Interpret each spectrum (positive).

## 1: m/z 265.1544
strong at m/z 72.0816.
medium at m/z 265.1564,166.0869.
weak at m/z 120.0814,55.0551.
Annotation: Valylphenylalanine, C14H20N2O3, [M+H]+, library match (level 2). SMILES c1(CC(N=C(O)C(N)C(C)C)C(=O)O)ccccc1. Compound class: Organic acids and derivatives / Carboxylic acids and derivatives. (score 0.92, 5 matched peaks). RT = 8.2 min.
Fragment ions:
  m/z 55.0551 C4H7+
  m/z 72.0816 C4H10N+ (piece *C(N)C(C)C)
  m/z 120.0814 C8H10N+ phenylalanine immonium
  m/z 166.0869 C9H12NO2+ (loss of C5H9NO)
  m/z 265.1564 precursor

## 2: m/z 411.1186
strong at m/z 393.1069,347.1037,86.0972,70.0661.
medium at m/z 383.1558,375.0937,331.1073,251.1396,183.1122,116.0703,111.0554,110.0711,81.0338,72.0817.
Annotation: Formula C14H15FN8O6 ([M+H]+), rings plus double bonds: 11. No structure assigned. RT = 8.2 min.
Fragment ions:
  m/z 70.0661 C4H8N+
  m/z 72.0817 C4H10N+
  m/z 81.0338 C5H5O+
  m/z 86.0972 C5H12N+
  m/z 110.0711 C5H8N3+
  m/z 111.0554 C5H7N2O+
  m/z 116.0703 C5H10NO2+
  m/z 347.1037 C13H12FN8O3+ (loss of CH2O2 + H2O)
  m/z 375.0937 C14H13N7O6+•
  m/z 393.1069 C14H14FN8O5+ (loss of H2O)

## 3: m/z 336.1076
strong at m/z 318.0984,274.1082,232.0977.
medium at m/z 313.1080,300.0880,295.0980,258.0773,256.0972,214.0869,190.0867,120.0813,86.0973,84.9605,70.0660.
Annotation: Likely formula C16H17NO7 ([M+H]+, ion C16H18NO7+). RT = 8.2 min.
Fragment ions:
  m/z 70.0660 C4H8N+
  m/z 86.0973 C5H12N+
  m/z 120.0813 C8H10N+
  m/z 190.0867 C11H12NO2+
  m/z 214.0869 C13H12NO2+
  m/z 232.0977 C13H14NO3+
  m/z 256.0972 C15H14NO3+ (loss of CH4O4)
  m/z 258.0773 C14H12NO4+ (loss of C2H6O3)
  m/z 274.1082 C15H16NO4+ (loss of CH2O3)
  m/z 300.0880 C16H14NO5+ (loss of 2 H2O)
  m/z 318.0984 C16H16NO6+ (loss of H2O)

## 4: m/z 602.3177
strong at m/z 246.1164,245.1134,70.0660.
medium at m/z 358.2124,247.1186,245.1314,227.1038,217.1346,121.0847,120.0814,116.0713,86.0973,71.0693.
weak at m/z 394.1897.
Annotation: Likely formula C30H43N5O8 ([M+H]+, ion C30H44N5O8+). Class: Polypeptides. RT = 8.2 min.
Fragment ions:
  m/z 70.0660 C4H8N+
  m/z 86.0973 C5H12N+
  m/z 116.0713 C5H10NO2+
  m/z 120.0814 C8H10N+
  m/z 217.1346 C13H17N2O+
  m/z 227.1038 C10H15N2O4+
  m/z 246.1164 C17H14N2+•
  m/z 247.1186 C11H19O6+
  m/z 358.2124 C17H30N2O6+•
  m/z 394.1897 C21H24N5O3+

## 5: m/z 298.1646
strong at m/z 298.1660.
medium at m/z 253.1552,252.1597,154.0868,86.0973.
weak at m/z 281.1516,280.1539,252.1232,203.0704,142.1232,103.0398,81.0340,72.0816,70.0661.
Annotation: Ion formula C15H24NO5+; adduct and structure open. RT = 8.2 min.
Fragment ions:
  m/z 70.0661 C4H8N+
  m/z 72.0816 C4H10N+
  m/z 81.0340 C5H5O+
  m/z 86.0973 C5H12N+
  m/z 103.0398 C4H7O3+
  m/z 142.1232 C8H16NO+
  m/z 154.0868 C8H12NO2+
  m/z 203.0704 C12H11O3+ (loss of C3H13NO2)
  m/z 252.1232 C13H18NO4+ (loss of C2H6O)
  m/z 252.1597 C14H22NO3+ (loss of CH2O2)
  m/z 298.1660 precursor

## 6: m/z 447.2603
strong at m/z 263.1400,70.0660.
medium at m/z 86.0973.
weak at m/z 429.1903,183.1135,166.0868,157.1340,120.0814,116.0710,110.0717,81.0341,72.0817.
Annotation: Likely formula C23H34N4O5 ([M+H]+, ion C23H35N4O5+). Class: Polypeptides. RT = 8.2 min.
Fragment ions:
  m/z 70.0660 C4H8N+
  m/z 72.0817 C4H10N+
  m/z 81.0341 C5H5O+
  m/z 86.0973 C5H12N+
  m/z 110.0717 C5H8N3+
  m/z 116.0710 C5H10NO2+
  m/z 120.0814 C8H10N+
  m/z 157.1340 C8H17N2O+
  m/z 166.0868 C9H12NO2+
  m/z 183.1135 C9H15N2O2+
  m/z 263.1400 C14H19N2O3+

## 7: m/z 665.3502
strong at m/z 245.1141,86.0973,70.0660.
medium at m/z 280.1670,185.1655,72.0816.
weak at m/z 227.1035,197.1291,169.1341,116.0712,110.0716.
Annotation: Likely formula C31H48N6O10 ([M+H]+, ion C31H49N6O10+). RT = 8.2 min.
Fragment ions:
  m/z 70.0660 C4H8N+
  m/z 72.0816 C4H10N+
  m/z 86.0973 C5H12N+
  m/z 110.0716 C5H8N3+
  m/z 116.0712 C5H10NO2+
  m/z 169.1341 C9H17N2O+
  m/z 185.1655 C10H21N2O+
  m/z 197.1291 C10H17N2O2+
  m/z 227.1035 C10H15N2O4+
  m/z 245.1141 C10H17N2O5+
  m/z 280.1670 C14H22N3O3+

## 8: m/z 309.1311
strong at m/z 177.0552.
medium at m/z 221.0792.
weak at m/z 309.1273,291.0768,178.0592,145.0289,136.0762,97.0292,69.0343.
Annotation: Unknown. RT = 8.2 min

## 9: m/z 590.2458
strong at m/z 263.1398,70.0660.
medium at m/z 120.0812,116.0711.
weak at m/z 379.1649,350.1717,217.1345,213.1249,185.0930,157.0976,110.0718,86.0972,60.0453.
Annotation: Likely formula C27H35N5O10 ([M+H]+, ion C27H36N5O10+). RT = 8.2 min.
Ranked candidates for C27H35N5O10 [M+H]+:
  O=C(O)CCC(NC(=O)C1CCC(=O)N1)C(=O)NC(CO)C(=O)N1CCCC1C(=O)NC(Cc1ccccc1)C(=O)O (in silico) (10%)
  none of these (90%)
Fragment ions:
  m/z 60.0453 C2H6NO+
  m/z 70.0660 C4H8N+
  m/z 86.0972 C5H12N+
  m/z 110.0718 C5H8N3+
  m/z 116.0711 C5H10NO2+
  m/z 120.0812 C8H10N+
  m/z 157.0976 C7H13N2O2+
  m/z 185.0930 C8H13N2O3+
  m/z 213.1249 C10H17N2O3+
  m/z 217.1345 C13H17N2O+
  m/z 263.1398 C14H19N2O3+
  m/z 350.1717 C17H24N3O5+

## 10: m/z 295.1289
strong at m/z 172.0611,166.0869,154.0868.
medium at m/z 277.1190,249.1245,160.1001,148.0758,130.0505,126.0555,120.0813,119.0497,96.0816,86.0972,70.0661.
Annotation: Ion formula C14H19N2O5+; adduct and structure open. RT = 8.2 min.
Fragment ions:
  m/z 70.0661 C4H8N+
  m/z 86.0972 C5H12N+
  m/z 96.0816 C6H10N+
  m/z 119.0497 C8H7O+
  m/z 120.0813 C8H10N+
  m/z 126.0555 C6H8NO2+
  m/z 130.0505 C5H8NO3+
  m/z 148.0758 C9H10NO+
  m/z 154.0868 C8H12NO2+
  m/z 160.1001 C10H12N2+•
  m/z 166.0869 C9H12NO2+
  m/z 172.0611 C7H10NO4+
  m/z 249.1245 C13H17N2O3+ (loss of CH2O2)
  m/z 277.1190 C14H17N2O4+ (loss of H2O)

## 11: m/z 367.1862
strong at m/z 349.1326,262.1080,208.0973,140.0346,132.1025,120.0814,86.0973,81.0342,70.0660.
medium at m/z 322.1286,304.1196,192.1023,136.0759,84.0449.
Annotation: Likely formula C18H26N2O6 ([M+H]+, ion C18H27N2O6+). RT = 8.3 min.
Fragment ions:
  m/z 70.0660 C4H8N+
  m/z 81.0342 C5H5O+
  m/z 84.0449 C4H6NO+
  m/z 86.0973 C5H12N+
  m/z 120.0814 C8H10N+
  m/z 132.1025 C6H14NO2+
  m/z 136.0759 C8H10NO+
  m/z 140.0346 C6H6NO3+
  m/z 192.1023 C11H14NO2+
  m/z 208.0973 C11H14NO3+
  m/z 262.1080 C14H16NO4+
  m/z 304.1196 C16H18NO5+ (loss of C2H9NO)

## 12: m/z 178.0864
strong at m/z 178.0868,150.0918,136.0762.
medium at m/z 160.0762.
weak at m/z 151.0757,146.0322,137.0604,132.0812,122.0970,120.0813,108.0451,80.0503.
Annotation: Ion formula C10H12NO2+; adduct and structure open. Possibly formed in the source. RT = 8.3 min.
Fragment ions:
  m/z 80.0503 C5H6N+ (loss of C5H6O2)
  m/z 108.0451 C6H6NO+ (loss of C4H6O)
  m/z 120.0813 C8H10N+ (loss of C2H2O2)
  m/z 122.0970 C8H12N+ (loss of C2O2)
  m/z 132.0812 C9H10N+ (loss of CH2O2)
  m/z 136.0762 C8H10NO+ (loss of C2H2O)
  m/z 137.0604 C8H9O2+ (loss of C2H3N)
  m/z 150.0918 C9H12NO+ (loss of CO)
  m/z 151.0757 C9H11O2+ (loss of HCN)
  m/z 160.0762 C10H10NO+ (loss of H2O)
  m/z 178.0868 precursor

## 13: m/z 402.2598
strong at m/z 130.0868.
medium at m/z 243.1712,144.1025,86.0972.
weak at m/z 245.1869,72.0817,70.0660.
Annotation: Likely formula C19H35N3O6 ([M+H]+, ion C19H36N3O6+). RT = 8.3 min.
Fragment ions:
  m/z 70.0660 C4H8N+
  m/z 72.0817 C4H10N+
  m/z 86.0972 C5H12N+
  m/z 130.0868 C6H12NO2+
  m/z 144.1025 C7H14NO2+
  m/z 243.1712 C12H23N2O3+
  m/z 245.1869 C12H25N2O3+

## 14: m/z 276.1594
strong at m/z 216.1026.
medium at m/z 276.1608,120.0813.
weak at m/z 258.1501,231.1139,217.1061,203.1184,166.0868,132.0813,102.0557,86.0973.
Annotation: Likely formula C16H21NO3 ([M+H]+, ion C16H22NO3+). RT = 8.3 min.
Fragment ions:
  m/z 86.0973 C5H12N+
  m/z 102.0557 C4H8NO2+
  m/z 120.0813 C8H10N+
  m/z 132.0813 C9H10N+
  m/z 166.0868 C9H12NO2+
  m/z 216.1026 C13H14NO2+ (loss of C3H8O)
  m/z 258.1501 C16H20NO2+ (loss of H2O)
  m/z 276.1608 precursor

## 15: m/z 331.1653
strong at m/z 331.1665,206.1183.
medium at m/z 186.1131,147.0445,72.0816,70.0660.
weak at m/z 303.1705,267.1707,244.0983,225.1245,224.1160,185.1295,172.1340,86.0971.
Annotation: Likely formula C18H22N2O4 ([M+H]+, ion C18H23N2O4+). RT = 8.3 min.
Fragment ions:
  m/z 70.0660 C4H8N+
  m/z 72.0816 C4H10N+
  m/z 86.0971 C5H12N+
  m/z 147.0445 C9H7O2+
  m/z 172.1340 C9H18NO2+
  m/z 185.1295 C9H17N2O2+
  m/z 186.1131 C9H16NO3+
  m/z 206.1183 C12H16NO2+
  m/z 225.1245 C11H17N2O3+
  m/z 244.0983 C14H14NO3+ (loss of C4H9NO)
  m/z 303.1705 C17H23N2O3+ (loss of CO)
  m/z 331.1665 precursor

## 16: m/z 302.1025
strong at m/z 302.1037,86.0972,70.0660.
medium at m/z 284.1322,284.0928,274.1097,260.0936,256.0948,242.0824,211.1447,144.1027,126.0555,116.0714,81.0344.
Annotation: Likely formula C16H15NO5 ([M+H]+, ion C16H16NO5+). RT = 8.3 min.
Ranked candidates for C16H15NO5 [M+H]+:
  O=C(NC(Cc1ccccc1)C(=O)O)c1cccc(O)c1O (in silico) (7%)
  O=C(NC(Cc1ccccc1)C(=O)O)c1cc(O)ccc1O (in silico) (5%)
  none of these (88%)
Fragment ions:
  m/z 70.0660 C4H8N+
  m/z 81.0344 C5H5O+
  m/z 116.0714 C5H10NO2+
  m/z 126.0555 C6H8NO2+
  m/z 242.0824 C14H12NO3+ (loss of C2H4O2)
  m/z 260.0936 C14H14NO4+ (loss of C2H2O)
  m/z 274.1097 C15H16NO4+ (loss of CO)
  m/z 284.0928 C16H14NO4+ (loss of H2O)
  m/z 302.1037 precursor

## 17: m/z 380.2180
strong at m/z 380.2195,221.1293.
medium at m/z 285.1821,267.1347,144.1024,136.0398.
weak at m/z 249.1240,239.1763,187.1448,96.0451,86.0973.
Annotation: Ion formula C19H30N3O5+; adduct and structure open. Class: Carboxylic acids and derivatives. RT = 8.3 min.
Fragment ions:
  m/z 86.0973 C5H12N+
  m/z 96.0451 C5H6NO+
  m/z 136.0398 C7H6NO2+
  m/z 144.1024 C7H14NO2+
  m/z 187.1448 C9H19N2O2+
  m/z 221.1293 C12H17N2O2+
  m/z 239.1763 C13H23N2O2+
  m/z 249.1240 C13H17N2O3+
  m/z 267.1347 C13H19N2O4+
  m/z 285.1821 C14H25N2O4+ (loss of C5H5NO)
  m/z 380.2195 precursor

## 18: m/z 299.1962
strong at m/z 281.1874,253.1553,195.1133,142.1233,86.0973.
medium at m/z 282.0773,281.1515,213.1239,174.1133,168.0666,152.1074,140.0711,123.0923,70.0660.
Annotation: Best formula C15H26N2O4 as [M+H]+; not identified further. RT = 8.3 min.
Fragment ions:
  m/z 70.0660 C4H8N+
  m/z 86.0973 C5H12N+
  m/z 123.0923 C7H11N2+
  m/z 140.0711 C7H10NO2+
  m/z 142.1233 C8H16NO+
  m/z 152.1074 C9H14NO+
  m/z 168.0666 C8H10NO3+
  m/z 174.1133 C8H16NO3+
  m/z 195.1133 C10H15N2O2+
  m/z 213.1239 C10H17N2O3+ (loss of C5H10O)
  m/z 253.1553 C13H21N2O3+ (loss of C2H6O)
  m/z 281.1874 C15H25N2O3+ (loss of H2O)

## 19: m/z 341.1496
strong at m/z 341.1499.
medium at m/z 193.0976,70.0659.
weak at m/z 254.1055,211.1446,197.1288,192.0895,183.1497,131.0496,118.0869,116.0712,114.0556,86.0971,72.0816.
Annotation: Likely formula C19H20N2O4 ([M+H]+, ion C19H21N2O4+). RT = 8.3 min.
Fragment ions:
  m/z 70.0659 C4H8N+
  m/z 72.0816 C4H10N+
  m/z 86.0971 C5H12N+
  m/z 114.0556 C5H8NO2+
  m/z 116.0712 C5H10NO2+
  m/z 118.0869 C5H12NO2+
  m/z 131.0496 C9H7O+
  m/z 192.0895 C10H12N2O2+•
  m/z 193.0976 C10H13N2O2+
  m/z 254.1055 C15H14N2O2+•
  m/z 341.1499 precursor

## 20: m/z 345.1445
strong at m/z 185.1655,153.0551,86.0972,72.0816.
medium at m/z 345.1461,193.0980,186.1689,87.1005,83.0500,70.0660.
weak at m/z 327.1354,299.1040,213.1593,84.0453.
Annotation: Ion formula C18H21N2O5+; adduct and structure open. RT = 8.3 min.
Fragment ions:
  m/z 70.0660 C4H8N+
  m/z 72.0816 C4H10N+
  m/z 83.0500 C5H7O+
  m/z 84.0453 C4H6NO+
  m/z 86.0972 C5H12N+
  m/z 153.0551 C8H9O3+
  m/z 193.0980 C10H13N2O2+
  m/z 299.1040 C16H15N2O4+ (loss of C2H6O)
  m/z 327.1354 C18H19N2O4+ (loss of H2O)
  m/z 345.1461 precursor

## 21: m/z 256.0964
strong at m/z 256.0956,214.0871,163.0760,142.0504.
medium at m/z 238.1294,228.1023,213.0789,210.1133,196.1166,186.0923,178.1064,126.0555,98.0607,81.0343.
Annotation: Ion formula C15H14NO3+; adduct and structure open. RT = 8.3 min.
Fragment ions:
  m/z 81.0343 C5H5O+
  m/z 98.0607 C5H8NO+
  m/z 126.0555 C6H8NO2+
  m/z 142.0504 C6H8NO3+
  m/z 163.0760 C10H11O2+ (loss of C5H3NO)
  m/z 186.0923 C12H12NO+ (loss of C3H2O2)
  m/z 213.0789 C13H11NO2+•
  m/z 214.0871 C13H12NO2+ (loss of C2H2O)
  m/z 228.1023 C14H14NO2+ (loss of CO)
  m/z 256.0956 precursor

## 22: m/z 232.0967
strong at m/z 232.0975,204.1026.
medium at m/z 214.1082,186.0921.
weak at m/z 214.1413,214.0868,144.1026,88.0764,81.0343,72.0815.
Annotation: Ion formula C13H14NO3+; adduct and structure open. RT = 8.3 min.
Fragment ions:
  m/z 81.0343 C5H5O+
  m/z 186.0921 C12H12NO+ (loss of CH2O2)
  m/z 204.1026 C12H14NO2+ (loss of CO)
  m/z 214.0868 C13H12NO2+ (loss of H2O)
  m/z 232.0975 precursor

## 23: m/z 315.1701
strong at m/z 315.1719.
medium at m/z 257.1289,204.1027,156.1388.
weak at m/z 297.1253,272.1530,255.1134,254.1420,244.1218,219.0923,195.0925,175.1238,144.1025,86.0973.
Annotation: Likely formula C18H22N2O3 ([M+H]+, ion C18H23N2O3+). RT = 8.3 min.
Fragment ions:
  m/z 86.0973 C5H12N+
  m/z 144.1025 C7H14NO2+
  m/z 156.1388 C9H18NO+
  m/z 175.1238 C11H15N2+
  m/z 195.0925 C13H11N2+
  m/z 204.1027 C12H14NO2+
  m/z 219.0923 C15H11N2+ (loss of C3H12O3)
  m/z 244.1218 C14H16N2O2+•
  m/z 254.1420 C16H18N2O+•
  m/z 255.1134 C15H15N2O2+ (loss of C3H8O)
  m/z 257.1289 C15H17N2O2+ (loss of C3H6O)
  m/z 272.1530 C16H20N2O2+•
  m/z 315.1719 precursor

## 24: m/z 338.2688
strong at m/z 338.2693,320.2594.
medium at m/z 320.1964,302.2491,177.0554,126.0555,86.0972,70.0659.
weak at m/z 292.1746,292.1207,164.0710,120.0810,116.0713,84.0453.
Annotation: Ion formula C20H36NO3+; adduct and structure open. RT = 8.3 min.
Fragment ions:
  m/z 70.0659 C4H8N+
  m/z 84.0453 C4H6NO+
  m/z 86.0972 C5H12N+
  m/z 116.0713 C5H10NO2+
  m/z 120.0810 C8H10N+
  m/z 126.0555 C6H8NO2+
  m/z 164.0710 C9H10NO2+
  m/z 302.2491 C20H32NO+ (loss of 2 H2O)
  m/z 320.2594 C20H34NO2+ (loss of H2O)
  m/z 338.2693 precursor

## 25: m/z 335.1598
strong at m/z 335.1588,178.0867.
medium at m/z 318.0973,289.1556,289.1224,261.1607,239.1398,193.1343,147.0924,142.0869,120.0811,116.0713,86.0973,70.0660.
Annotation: Best ion formula, uncertain: C17H23N2O5+. RT = 8.3 min.
Fragment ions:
  m/z 70.0660 C4H8N+
  m/z 86.0973 C5H12N+
  m/z 116.0713 C5H10NO2+
  m/z 120.0811 C8H10N+
  m/z 142.0869 C7H12NO2+
  m/z 147.0924 C9H11N2+
  m/z 178.0867 C10H12NO2+
  m/z 193.1343 C11H17N2O+
  m/z 239.1398 C12H19N2O3+ (loss of C5H4O2)
  m/z 261.1607 C15H21N2O2+ (loss of C2H2O3)
  m/z 289.1556 C16H21N2O3+ (loss of CH2O2)
  m/z 335.1588 precursor

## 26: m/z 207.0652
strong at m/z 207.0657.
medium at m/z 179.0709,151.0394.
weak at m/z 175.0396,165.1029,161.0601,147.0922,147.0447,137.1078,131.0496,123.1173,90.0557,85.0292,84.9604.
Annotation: Ion formula C11H11O4+; adduct and structure open. RT = 8.4 min.
Ranked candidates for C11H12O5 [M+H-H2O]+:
  4-(4-hydroxy-3-methoxyphenyl)-4-oxobutanoic acid, COc1cc(C(=O)CCC(=O)O)ccc1O (14%)
  none of these (86%)
Fragment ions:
  m/z 85.0292 C4H5O2+
  m/z 131.0496 C9H7O+ (loss of C2H4O3)
  m/z 147.0447 C9H7O2+ (loss of C2H4O2)
  m/z 151.0394 C8H7O3+ (loss of C3H4O)
  m/z 161.0601 C10H9O2+ (loss of CH2O2)
  m/z 175.0396 C10H7O3+ (loss of CH4O)
  m/z 179.0709 C10H11O3+ (loss of CO)
  m/z 207.0657 precursor

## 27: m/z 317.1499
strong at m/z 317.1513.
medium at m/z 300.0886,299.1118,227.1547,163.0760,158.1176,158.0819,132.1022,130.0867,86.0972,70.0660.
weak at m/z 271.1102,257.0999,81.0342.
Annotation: Best ion formula, uncertain: C17H21N2O4+. RT = 8.4 min.
Fragment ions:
  m/z 70.0660 C4H8N+
  m/z 81.0342 C5H5O+
  m/z 86.0972 C5H12N+
  m/z 130.0867 C6H12NO2+
  m/z 132.1022 C6H14NO2+
  m/z 158.0819 C7H12NO3+
  m/z 158.1176 C8H16NO2+
  m/z 163.0760 C10H11O2+
  m/z 227.1547 C15H19N2+ (loss of C2H2O4)
  m/z 317.1513 precursor

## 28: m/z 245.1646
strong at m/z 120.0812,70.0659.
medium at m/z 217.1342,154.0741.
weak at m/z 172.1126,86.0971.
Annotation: Ion formula C15H21N2O+; adduct and structure open. RT = 8.4 min.
Fragment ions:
  m/z 70.0659 C4H8N+
  m/z 86.0971 C5H12N+
  m/z 120.0812 C8H10N+
  m/z 172.1126 C12H14N+ (loss of C3H7NO)
  m/z 217.1342 C13H17N2O+ (loss of C2H4)

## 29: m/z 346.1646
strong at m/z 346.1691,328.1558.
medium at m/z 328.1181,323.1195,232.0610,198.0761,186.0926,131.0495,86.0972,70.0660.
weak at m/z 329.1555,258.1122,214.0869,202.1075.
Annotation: Unknown. RT = 8.4 min

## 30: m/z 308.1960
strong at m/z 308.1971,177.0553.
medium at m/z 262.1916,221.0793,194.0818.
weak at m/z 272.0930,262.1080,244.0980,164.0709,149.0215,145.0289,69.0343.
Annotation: Unassigned. RT = 8.4 min

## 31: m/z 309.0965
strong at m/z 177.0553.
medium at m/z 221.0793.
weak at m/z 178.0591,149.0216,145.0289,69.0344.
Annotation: Ion formula C15H17O7+; adduct and structure open. RT = 8.4 min.
Fragment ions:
  m/z 69.0344 C4H5O+
  m/z 145.0289 C9H5O2+
  m/z 177.0553 C10H9O3+

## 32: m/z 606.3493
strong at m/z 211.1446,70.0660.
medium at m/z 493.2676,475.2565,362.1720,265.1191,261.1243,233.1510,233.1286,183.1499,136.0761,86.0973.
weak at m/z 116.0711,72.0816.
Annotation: Likely formula C30H47N5O8 ([M+H]+, ion C30H48N5O8+). Class: Polypeptides. RT = 8.4 min.
Fragment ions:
  m/z 70.0660 C4H8N+
  m/z 72.0816 C4H10N+
  m/z 86.0973 C5H12N+
  m/z 116.0711 C5H10NO2+
  m/z 136.0761 C8H10NO+
  m/z 183.1499 C10H19N2O+
  m/z 211.1446 C11H19N2O2+
  m/z 233.1510 C10H21N2O4+
  m/z 261.1243 C14H17N2O3+
  m/z 265.1191 C13H17N2O4+
  m/z 362.1720 C18H24N3O5+
  m/z 475.2565 C24H35N4O6+
  m/z 493.2676 C24H37N4O7+

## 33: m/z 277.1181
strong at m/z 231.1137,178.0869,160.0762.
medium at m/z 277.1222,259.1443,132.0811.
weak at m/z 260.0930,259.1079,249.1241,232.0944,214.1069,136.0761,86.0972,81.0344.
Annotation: Likely formula C14H16N2O4 ([M+H]+, ion C14H17N2O4+). RT = 8.4 min.
Fragment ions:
  m/z 81.0344 C5H5O+
  m/z 86.0972 C5H12N+
  m/z 132.0811 C9H10N+
  m/z 136.0761 C8H10NO+
  m/z 160.0762 C10H10NO+
  m/z 178.0869 C10H12NO2+ (loss of C4H5NO2)
  m/z 231.1137 C13H15N2O2+ (loss of CH2O2)
  m/z 249.1241 C13H17N2O3+ (loss of CO)
  m/z 259.1079 C14H15N2O3+ (loss of H2O)
  m/z 260.0930 C14H14NO4+ (loss of NH3)
  m/z 277.1222 precursor

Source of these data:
Source given for the study: cereal vinegar sediment (food)
Instrument: Q Exactive HF-X
Sample metadata: material: cereal vinegar sediment; method: positive mode, HSS T3, Q Exactive HF-X; extract: 80% methanol
Title: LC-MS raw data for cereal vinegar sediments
Keywords: cereal vinegar sediment, LC-MS
